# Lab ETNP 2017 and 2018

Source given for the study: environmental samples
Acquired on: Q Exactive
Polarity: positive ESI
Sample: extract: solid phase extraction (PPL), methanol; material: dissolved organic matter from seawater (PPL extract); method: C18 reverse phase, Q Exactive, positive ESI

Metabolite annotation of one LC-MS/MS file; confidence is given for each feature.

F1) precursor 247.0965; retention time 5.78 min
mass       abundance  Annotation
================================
125.0598   0.057      C7H9O2+
155.0703   0.061      C8H11O3+ loss of C6H4O
187.1118   0.377
201.0910   0.186      C13H13O2+ loss of CH2O2
202.1226   0.061
204.1384   0.059
219.1015   0.142      C13H15O3+ loss of CO
229.0860   0.154      C14H13O3+ loss of H2O
229.1224   0.110
247.0964   1.000      precursor
Interpretation: The ion is C14H15O4+.

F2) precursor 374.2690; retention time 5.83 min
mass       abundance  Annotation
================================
199.1119   0.023      C14H15O+
204.1747   0.032      C14H22N+
315.1599   0.016
333.1319   0.057
333.1690   0.059
356.1508   0.010
356.1886   0.019
356.2587   0.127      C23H34NO2+ loss of H2O
357.1752   0.022
374.2696   1.000      precursor
Interpretation: The ion is C23H36NO3+.

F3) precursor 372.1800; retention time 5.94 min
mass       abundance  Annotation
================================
292.1701   0.234      C20H22NO+ loss of CH4O4
310.1799   0.261      C20H24NO2+ loss of CH2O3
318.1486   0.125      C21H20NO2+ loss of 3 H2O
319.1552   0.093      C18H23O5+ loss of C3H3N
331.1149   0.151
331.1527   0.586      C19H23O5+ loss of C2H3N
336.1595   0.815      C21H22NO3+ loss of 2 H2O
337.1657   0.120
354.1704   1.000      C21H24NO4+ loss of H2O
372.1817   0.842      precursor
Interpretation: The ion is C21H26NO5+.

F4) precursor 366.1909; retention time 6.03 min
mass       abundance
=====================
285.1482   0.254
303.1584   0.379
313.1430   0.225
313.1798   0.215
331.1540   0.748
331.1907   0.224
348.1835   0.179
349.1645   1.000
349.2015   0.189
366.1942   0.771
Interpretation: No annotation.

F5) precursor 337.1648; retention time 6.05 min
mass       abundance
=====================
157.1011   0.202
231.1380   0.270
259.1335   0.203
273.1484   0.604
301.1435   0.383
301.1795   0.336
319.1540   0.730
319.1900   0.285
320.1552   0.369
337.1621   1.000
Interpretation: Unknown.

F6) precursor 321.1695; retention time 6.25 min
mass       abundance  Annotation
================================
171.1165   0.167      C13H15+
215.1432   0.169      C15H19O+
229.1588   0.202      C16H21O+ loss of C2H4O4
243.1382   0.233      C16H19O2+ loss of C2H6O3
257.1538   0.690      C17H21O2+ loss of CH2O2 + H2O
261.1484   0.166      C16H21O3+ loss of C2H4O2
275.1634   0.189      C17H23O3+ loss of CH2O2
285.1487   0.312      C18H21O3+ loss of 2 H2O
303.1584   0.856      C18H23O4+ loss of H2O
321.1700   1.000      precursor
Interpretation: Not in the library, but it fragments like 14-Hydroxy-Parthenolide (C=C1C(=O)OC2C1CCC(CO)=CCCC1(C)OC21) offset by +56.0262 = +C3H4O. Ion C18H25O5+, neutral C18H24O5. The link is tentative.

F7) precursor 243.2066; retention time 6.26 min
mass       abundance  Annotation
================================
81.0700    0.053      C6H9+
83.0856    0.046      C6H11+
95.0856    0.050      C7H11+
112.0757   0.096      C6H10NO+
130.0865   0.043      C6H12NO2+
163.1481   0.106      C12H19+ loss of CH8N2O2
180.1746   0.212      C12H22N+ loss of CH5NO2
208.1691   0.042      C13H22NO+ loss of H2O + NH3
226.1802   1.000      C13H24NO2+ loss of NH3
243.2068   0.064      precursor
Interpretation: Likely formula C13H26N2O2 ([M+H]+, ion C13H27N2O2+). Likely class: Fatty Acyls.
Structure candidates for C13H26N2O2 [M+H]+, most likely first: tridecanediamide, NC(=O)CCCCCCCCCCCC(N)=O (39%); none of these (61%)

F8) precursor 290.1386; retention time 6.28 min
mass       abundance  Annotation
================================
188.0706   0.025
188.1067   0.045      C12H14NO+
202.1224   0.162      C13H16NO+ loss of C3H4O3
204.1018   0.032
220.1335   0.026
230.1177   1.000      C14H16NO2+ loss of C2H4O2
244.1330   0.038
272.1300   0.036
272.1642   0.030
290.1394   0.176      precursor
Interpretation: The ion is C16H20NO4+.
